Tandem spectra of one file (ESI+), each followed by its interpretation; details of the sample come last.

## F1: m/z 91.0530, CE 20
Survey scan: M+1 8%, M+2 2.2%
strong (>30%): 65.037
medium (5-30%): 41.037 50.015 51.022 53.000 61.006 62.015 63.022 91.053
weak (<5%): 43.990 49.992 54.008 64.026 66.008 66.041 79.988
Composition C7H7+; not identified further. tR 5.9 min.
Peak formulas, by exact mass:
  m/z 41.037 C3H5+ (C4H2 lost)
  m/z 51.022 C4H3+ (C3H4 lost)
  m/z 63.022 C5H3+ (C2H4 lost)
  m/z 65.037 C5H5+ (C2H2 lost)
  m/z 91.053 precursor

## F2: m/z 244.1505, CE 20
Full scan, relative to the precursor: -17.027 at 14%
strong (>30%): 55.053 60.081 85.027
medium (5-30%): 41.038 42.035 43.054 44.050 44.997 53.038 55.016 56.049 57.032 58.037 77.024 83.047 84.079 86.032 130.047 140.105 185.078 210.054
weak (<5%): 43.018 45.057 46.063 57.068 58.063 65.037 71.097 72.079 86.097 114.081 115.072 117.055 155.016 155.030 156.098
Composition C12H22NO4+; not identified further. Likely class: Fatty Acyls. tR 5.9 min.
Peak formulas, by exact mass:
  m/z 41.038 C3H5+
  m/z 42.035 C2H4N+
  m/z 43.054 C3H7+
  m/z 44.050 C2H6N+
  m/z 44.997 CHO2+ (C11H21NO2 lost)
  m/z 46.063 C2H8N+ (C10H14O4 lost)
  m/z 53.038 C4H5+ (C8H17NO4 lost)
  m/z 55.016 C3H3O+ (C9H19NO3 lost)
  m/z 55.053 C4H7+ (C8H15NO4 lost)
  m/z 56.049 C3H6N+ (C9H16O4 lost)
  m/z 57.032 C3H5O+ (C9H17NO3 lost)
  m/z 57.068 C4H9+ (C8H13NO4 lost)
  m/z 60.081 C3H10N+ (C9H12O4 lost)
  m/z 72.079 C4H10N+ (C8H12O4 lost)
  m/z 77.024 C2H5O3+ (C10H17NO lost)
  m/z 83.047 C5H7O+ (C7H15NO3 lost)
  m/z 84.079 C5H10N+ (C7H12O4 lost)
  m/z 85.027 C4H5O2+ (C8H17NO2 lost)
  m/z 117.055 C5H9O3+ (C7H13NO lost)
  m/z 140.105 C8H14NO+ (C4H8O3 lost)
  m/z 185.078 C9H13O4+ (C3H9N lost)

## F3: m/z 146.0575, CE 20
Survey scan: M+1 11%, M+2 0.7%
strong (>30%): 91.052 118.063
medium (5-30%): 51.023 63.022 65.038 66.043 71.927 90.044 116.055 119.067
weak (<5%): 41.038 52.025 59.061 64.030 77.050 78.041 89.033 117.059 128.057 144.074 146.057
Composition C9H8NO+; not identified further. Possibly formed in the source. tR 5.9 min.
Peak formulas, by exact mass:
  m/z 41.038 C3H5+ (C6H3NO lost)
  m/z 51.023 C4H3+ (C5H5NO lost)
  m/z 63.022 C5H3+ (C4H5NO lost)
  m/z 65.038 C5H5+ (C4H3NO lost)
  m/z 91.052 C7H7+ (C2HNO lost)
  m/z 118.063 C8H8N+ (CO lost)

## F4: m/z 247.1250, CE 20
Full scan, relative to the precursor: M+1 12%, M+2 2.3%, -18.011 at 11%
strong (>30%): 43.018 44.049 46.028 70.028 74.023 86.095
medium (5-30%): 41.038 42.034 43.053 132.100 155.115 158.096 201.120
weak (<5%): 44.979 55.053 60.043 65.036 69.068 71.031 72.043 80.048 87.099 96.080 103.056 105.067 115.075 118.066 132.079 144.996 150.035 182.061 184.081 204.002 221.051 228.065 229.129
C10H19N2O5+; most likely C10H18N2O5 as [M+H]+. No structure assigned. tR 5.9 min.
Possible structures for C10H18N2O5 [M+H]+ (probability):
  beta-Aspartylleucine, CC(C)CC(NC(=O)CC(N)C(=O)O)C(=O)O 35%
  other 65%
Peak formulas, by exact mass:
  m/z 41.038 C3H5+
  m/z 42.034 C2H4N+
  m/z 43.018 C2H3O+
  m/z 43.053 C3H7+
  m/z 44.049 C2H6N+
  m/z 46.028 CH4NO+
  m/z 69.068 C5H9+ (C5H10N2O5 lost)
  m/z 70.028 C3H4NO+ (C7H15NO4 lost)
  m/z 74.023 C2H4NO2+ (C8H15NO3 lost)
  m/z 86.095 C5H12N+ (C5H7NO5 lost)
  m/z 105.067 C3H9N2O2+ (C7H10O3 lost)
  m/z 132.100 C6H14NO2+ (C4H5NO3 lost)
  m/z 155.115 C8H15N2O+ (C2H4O4 lost)
  m/z 201.120 C9H17N2O3+ (CH2O2 lost)

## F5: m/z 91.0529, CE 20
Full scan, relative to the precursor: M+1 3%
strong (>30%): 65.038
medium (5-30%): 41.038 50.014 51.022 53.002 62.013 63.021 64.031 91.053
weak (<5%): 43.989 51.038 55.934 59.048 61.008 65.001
Composition C7H7+; not identified further. tR 5.9 min.
Peak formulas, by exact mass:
  m/z 41.038 C3H5+ (C4H2 lost)
  m/z 51.022 C4H3+ (C3H4 lost)
  m/z 63.021 C5H3+ (C2H4 lost)
  m/z 65.038 C5H5+ (C2H2 lost)
  m/z 91.053 precursor

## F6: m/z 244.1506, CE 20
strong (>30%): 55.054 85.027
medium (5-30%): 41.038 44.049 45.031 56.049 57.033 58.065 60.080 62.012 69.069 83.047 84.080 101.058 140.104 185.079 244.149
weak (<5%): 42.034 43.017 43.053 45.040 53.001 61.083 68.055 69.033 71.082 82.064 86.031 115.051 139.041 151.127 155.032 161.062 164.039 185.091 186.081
Composition C12H22NO4+; not identified further. tR 5.9 min.
Peak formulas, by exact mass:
  m/z 41.038 C3H5+
  m/z 44.049 C2H6N+
  m/z 55.054 C4H7+ (C8H15NO4 lost)
  m/z 56.049 C3H6N+ (C9H16O4 lost)
  m/z 57.033 C3H5O+ (C9H17NO3 lost)
  m/z 58.065 C3H8N+ (C9H14O4 lost)
  m/z 60.080 C3H10N+ (C9H12O4 lost)
  m/z 69.069 C5H9+ (C7H13NO4 lost)
  m/z 83.047 C5H7O+ (C7H15NO3 lost)
  m/z 84.080 C5H10N+ (C7H12O4 lost)
  m/z 85.027 C4H5O2+ (C8H17NO2 lost)
  m/z 101.058 C5H9O2+ (C7H13NO2 lost)
  m/z 185.079 C9H13O4+ (C3H9N lost)

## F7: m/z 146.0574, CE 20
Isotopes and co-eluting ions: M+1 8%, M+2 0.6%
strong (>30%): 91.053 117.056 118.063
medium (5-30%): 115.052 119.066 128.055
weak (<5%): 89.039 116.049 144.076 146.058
Composition C9H8NO+; not identified further. Possibly formed in the source. tR 5.9 min.
Peak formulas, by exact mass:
  m/z 89.039 C7H5+ (C2H3NO lost)
  m/z 91.053 C7H7+ (C2HNO lost)
  m/z 118.063 C8H8N+ (CO lost)
  m/z 146.058 precursor

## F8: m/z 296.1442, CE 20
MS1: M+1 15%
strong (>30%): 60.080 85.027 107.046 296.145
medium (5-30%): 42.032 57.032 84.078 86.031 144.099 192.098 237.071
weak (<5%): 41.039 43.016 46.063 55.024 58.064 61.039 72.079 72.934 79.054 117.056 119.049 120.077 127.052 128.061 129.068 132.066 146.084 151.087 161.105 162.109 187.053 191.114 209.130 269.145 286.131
Composition C15H22NO5+; not identified further. Likely class: Fatty Acyls. tR 5.9 min.
Possible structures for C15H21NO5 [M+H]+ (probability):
  4-hydroxyphenylacetoylcarnitine, C[N+](C)(C)CC(CC(=O)[O-])OC(=O)Cc1ccc(O)cc1 27%
  C[N+](C)(C)CC(CC(=O)[O-])OC(=O)Cc1cccc(O)c1 (in silico) 3%
  other 70%
Peak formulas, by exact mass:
  m/z 42.032 C2H4N+
  m/z 46.063 C2H8N+
  m/z 57.032 C3H5O+
  m/z 58.064 C3H8N+
  m/z 60.080 C3H10N+
  m/z 79.054 C6H7+
  m/z 85.027 C4H5O2+
  m/z 132.066 C5H10NO3+ (C10H12O2 lost)
  m/z 296.145 precursor

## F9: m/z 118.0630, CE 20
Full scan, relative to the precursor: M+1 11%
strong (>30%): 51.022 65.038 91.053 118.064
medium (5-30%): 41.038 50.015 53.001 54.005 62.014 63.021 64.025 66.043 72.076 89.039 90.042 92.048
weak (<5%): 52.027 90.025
Composition C8H8N+; not identified further. Likely class: Indoles and derivatives. tR 6.0 min.
Peak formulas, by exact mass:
  m/z 41.038 C3H5+ (C5H3N lost)
  m/z 51.022 C4H3+ (C4H5N lost)
  m/z 63.021 C5H3+ (C3H5N lost)
  m/z 65.038 C5H5+ (C3H3N lost)
  m/z 89.039 C7H5+ (CH3N lost)
  m/z 91.053 C7H7+ (HCN lost)
  m/z 92.048 C6H6N+ (C2H2 lost)
  m/z 118.064 precursor

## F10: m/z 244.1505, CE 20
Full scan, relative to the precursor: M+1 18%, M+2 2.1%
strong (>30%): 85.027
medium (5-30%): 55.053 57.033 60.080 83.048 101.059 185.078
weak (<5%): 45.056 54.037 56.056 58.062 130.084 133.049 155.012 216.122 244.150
Composition C12H22NO4+; not identified further. Likely class: Fatty Acyls. tR 5.9 min.
Peak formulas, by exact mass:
  m/z 55.053 C4H7+ (C8H15NO4 lost)
  m/z 57.033 C3H5O+ (C9H17NO3 lost)
  m/z 60.080 C3H10N+ (C9H12O4 lost)
  m/z 83.048 C5H7O+ (C7H15NO3 lost)
  m/z 85.027 C4H5O2+ (C8H17NO2 lost)
  m/z 101.059 C5H9O2+ (C7H13NO2 lost)

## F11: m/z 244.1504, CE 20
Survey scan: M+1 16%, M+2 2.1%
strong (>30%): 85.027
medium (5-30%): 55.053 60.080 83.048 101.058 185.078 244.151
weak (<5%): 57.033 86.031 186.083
Composition C12H22NO4+; not identified further. tR 6.0 min.
Peak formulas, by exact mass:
  m/z 55.053 C4H7+ (C8H15NO4 lost)
  m/z 57.033 C3H5O+ (C9H17NO3 lost)
  m/z 60.080 C3H10N+ (C9H12O4 lost)
  m/z 83.048 C5H7O+ (C7H15NO3 lost)
  m/z 85.027 C4H5O2+ (C8H17NO2 lost)
  m/z 101.058 C5H9O2+ (C7H13NO2 lost)
  m/z 185.078 C9H13O4+ (C3H9N lost)
  m/z 244.151 precursor

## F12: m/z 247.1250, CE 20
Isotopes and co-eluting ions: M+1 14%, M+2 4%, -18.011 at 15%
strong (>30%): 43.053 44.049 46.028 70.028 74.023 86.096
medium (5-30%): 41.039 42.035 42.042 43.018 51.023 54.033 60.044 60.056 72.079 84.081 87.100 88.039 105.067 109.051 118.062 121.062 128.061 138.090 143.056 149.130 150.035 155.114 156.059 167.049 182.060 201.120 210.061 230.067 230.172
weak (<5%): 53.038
C10H19N2O5+; most likely C10H18N2O5 as [M+H]+. No structure assigned. tR 5.8 min.
Possible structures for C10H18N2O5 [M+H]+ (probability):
  beta-Aspartylleucine, CC(C)CC(NC(=O)CC(N)C(=O)O)C(=O)O 35%
  other 65%
Peak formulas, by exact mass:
  m/z 41.039 C3H5+
  m/z 42.035 C2H4N+
  m/z 43.018 C2H3O+
  m/z 43.053 C3H7+
  m/z 44.049 C2H6N+
  m/z 46.028 CH4NO+
  m/z 51.023 C4H3+ (C6H16N2O5 lost)
  m/z 53.038 C4H5+ (C6H14N2O5 lost)
  m/z 54.033 C3H4N+ (C7H15NO5 lost)
  m/z 60.044 C2H6NO+ (C8H13NO4 lost)
  m/z 70.028 C3H4NO+ (C7H15NO4 lost)
  m/z 72.079 C4H10N+ (C6H9NO5 lost)
  m/z 74.023 C2H4NO2+ (C8H15NO3 lost)
  m/z 84.081 C5H10N+ (C5H9NO5 lost)
  m/z 86.096 C5H12N+ (C5H7NO5 lost)
  m/z 88.039 C3H6NO2+ (C7H13NO3 lost)
  m/z 105.067 C3H9N2O2+ (C7H10O3 lost)
  m/z 121.062 C3H9N2O3+ (C7H10O2 lost)
  m/z 138.090 C8H12NO+ (C2H7NO4 lost)
  m/z 201.120 C9H17N2O3+ (CH2O2 lost)

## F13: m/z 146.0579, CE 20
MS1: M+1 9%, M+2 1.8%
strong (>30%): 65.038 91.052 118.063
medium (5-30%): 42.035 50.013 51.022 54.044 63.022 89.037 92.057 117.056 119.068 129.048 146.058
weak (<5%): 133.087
Composition C9H8NO+; not identified further. Possibly formed in the source. tR 5.9 min.
Peak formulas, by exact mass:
  m/z 42.035 C2H4N+ (C7H4O lost)
  m/z 51.022 C4H3+ (C5H5NO lost)
  m/z 63.022 C5H3+ (C4H5NO lost)
  m/z 65.038 C5H5+ (C4H3NO lost)
  m/z 89.037 C7H5+ (C2H3NO lost)
  m/z 91.052 C7H7+ (C2HNO lost)
  m/z 118.063 C8H8N+ (CO lost)
  m/z 146.058 precursor

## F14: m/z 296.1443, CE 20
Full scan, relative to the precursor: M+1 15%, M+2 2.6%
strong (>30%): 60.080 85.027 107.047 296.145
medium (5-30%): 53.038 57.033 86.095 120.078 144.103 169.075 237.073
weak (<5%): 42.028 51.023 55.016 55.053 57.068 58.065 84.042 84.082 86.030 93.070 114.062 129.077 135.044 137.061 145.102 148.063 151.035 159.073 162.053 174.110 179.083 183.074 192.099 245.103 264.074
Composition C15H22NO5+; not identified further. Likely class: Fatty Acyls. tR 5.9 min.
Possible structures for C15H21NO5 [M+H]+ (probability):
  4-hydroxyphenylacetoylcarnitine, C[N+](C)(C)CC(CC(=O)[O-])OC(=O)Cc1ccc(O)cc1 28%
  C[N+](C)(C)CC(CC(=O)[O-])OC(=O)Cc1cccc(O)c1 (in silico) 3%
  other 69%
Peak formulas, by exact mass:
  m/z 53.038 C4H5+
  m/z 57.033 C3H5O+
  m/z 57.068 C4H9+
  m/z 60.080 C3H10N+
  m/z 85.027 C4H5O2+
  m/z 86.095 C5H12N+
  m/z 192.099 C11H14NO2+ (C4H8O3 lost)
  m/z 237.073 C12H13O5+ (C3H9N lost)
  m/z 296.145 precursor

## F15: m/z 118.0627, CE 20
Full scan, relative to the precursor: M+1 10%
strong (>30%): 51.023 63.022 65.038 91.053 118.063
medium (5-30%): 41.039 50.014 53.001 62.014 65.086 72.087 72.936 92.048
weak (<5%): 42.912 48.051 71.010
Composition C8H8N+; not identified further. tR 6.0 min.
Peak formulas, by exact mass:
  m/z 41.039 C3H5+ (C5H3N lost)
  m/z 51.023 C4H3+ (C4H5N lost)
  m/z 63.022 C5H3+ (C3H5N lost)
  m/z 65.038 C5H5+ (C3H3N lost)
  m/z 91.053 C7H7+ (HCN lost)
  m/z 92.048 C6H6N+ (C2H2 lost)
  m/z 118.063 precursor

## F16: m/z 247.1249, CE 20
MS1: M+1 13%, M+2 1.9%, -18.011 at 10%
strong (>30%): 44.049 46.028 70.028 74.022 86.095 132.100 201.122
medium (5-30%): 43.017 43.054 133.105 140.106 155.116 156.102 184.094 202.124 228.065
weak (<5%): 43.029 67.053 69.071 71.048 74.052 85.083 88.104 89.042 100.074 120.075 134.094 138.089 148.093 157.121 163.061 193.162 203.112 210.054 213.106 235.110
C10H19N2O5+; most likely C10H18N2O5 as [M+H]+. No structure assigned. tR 5.9 min.
Possible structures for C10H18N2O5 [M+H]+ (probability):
  beta-Aspartylleucine, CC(C)CC(NC(=O)CC(N)C(=O)O)C(=O)O 35%
  other 65%
Peak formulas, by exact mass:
  m/z 43.017 C2H3O+
  m/z 43.054 C3H7+
  m/z 44.049 C2H6N+
  m/z 46.028 CH4NO+
  m/z 70.028 C3H4NO+ (C7H15NO4 lost)
  m/z 74.022 C2H4NO2+ (C8H15NO3 lost)
  m/z 86.095 C5H12N+ (C5H7NO5 lost)
  m/z 100.074 C5H10NO+ (C5H9NO4 lost)
  m/z 132.100 C6H14NO2+ (C4H5NO3 lost)
  m/z 138.089 C8H12NO+ (C2H7NO4 lost)
  m/z 140.106 C8H14NO+ (C2H5NO4 lost)
  m/z 155.116 C8H15N2O+ (C2H4O4 lost)
  m/z 156.102 C8H14NO2+ (C2H5NO3 lost)
  m/z 184.094 C9H14NO3+ (CH5NO2 lost)
  m/z 201.122 C9H17N2O3+ (CH2O2 lost)

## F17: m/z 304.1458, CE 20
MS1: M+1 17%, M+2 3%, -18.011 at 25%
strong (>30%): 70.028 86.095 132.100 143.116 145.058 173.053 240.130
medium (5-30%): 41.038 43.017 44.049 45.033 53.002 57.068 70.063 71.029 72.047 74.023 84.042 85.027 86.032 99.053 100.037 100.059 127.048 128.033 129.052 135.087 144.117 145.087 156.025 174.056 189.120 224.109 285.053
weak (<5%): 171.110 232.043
C12H22N3O6+; most likely C12H21N3O6 as [M+H]+. No structure assigned. tR 5.9 min.
Peak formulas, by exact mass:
  m/z 41.038 C3H5+
  m/z 43.017 C2H3O+
  m/z 44.049 C2H6N+
  m/z 45.033 C2H5O+
  m/z 53.002 C3HO+
  m/z 57.068 C4H9+
  m/z 70.028 C3H4NO+
  m/z 70.063 C4H8N+
  m/z 74.023 C2H4NO2+
  m/z 84.042 C4H6NO+
  m/z 85.027 C4H5O2+
  m/z 86.095 C5H12N+
  m/z 99.053 C4H7N2O+
  m/z 100.037 C4H6NO2+
  m/z 127.048 C5H7N2O2+ (C7H15NO4 lost)
  m/z 128.033 C5H6NO3+ (C7H16N2O3 lost)
  m/z 132.100 C6H14NO2+ (C6H8N2O4 lost)
  m/z 143.116 C7H15N2O+ (C5H7NO5 lost)
  m/z 145.058 C5H9N2O3+ (C7H13NO3 lost)
  m/z 145.087 C7H13O3+ (C5H9N3O3 lost)
  m/z 171.110 C8H15N2O2+ (C4H7NO4 lost)
  m/z 173.053 C6H9N2O4+ (C6H13NO2 lost)

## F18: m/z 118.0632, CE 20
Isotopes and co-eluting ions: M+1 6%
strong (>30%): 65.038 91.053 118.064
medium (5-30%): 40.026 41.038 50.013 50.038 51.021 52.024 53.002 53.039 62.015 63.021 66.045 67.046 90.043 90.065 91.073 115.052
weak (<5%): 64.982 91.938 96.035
Composition C8H8N+; not identified further. Possibly formed in the source. tR 5.9 min.
Peak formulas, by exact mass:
  m/z 41.038 C3H5+ (C5H3N lost)
  m/z 51.021 C4H3+ (C4H5N lost)
  m/z 53.039 C4H5+ (C4H3N lost)
  m/z 63.021 C5H3+ (C3H5N lost)
  m/z 65.038 C5H5+ (C3H3N lost)
  m/z 91.053 C7H7+ (HCN lost)
  m/z 118.064 precursor

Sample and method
Sample origin: Homo sapiens
MS platform: Bruker TIMS tof MS
Extract: untreated raw urine
Material: urine
Sample: factor: Metabolite peak Area; sample source: Urine; chromatography: Reversed phase; Bruker Intensity Solo 1.8 C18-2 (2.1 × 100 mm 1.8 μm 90 Å)
Project: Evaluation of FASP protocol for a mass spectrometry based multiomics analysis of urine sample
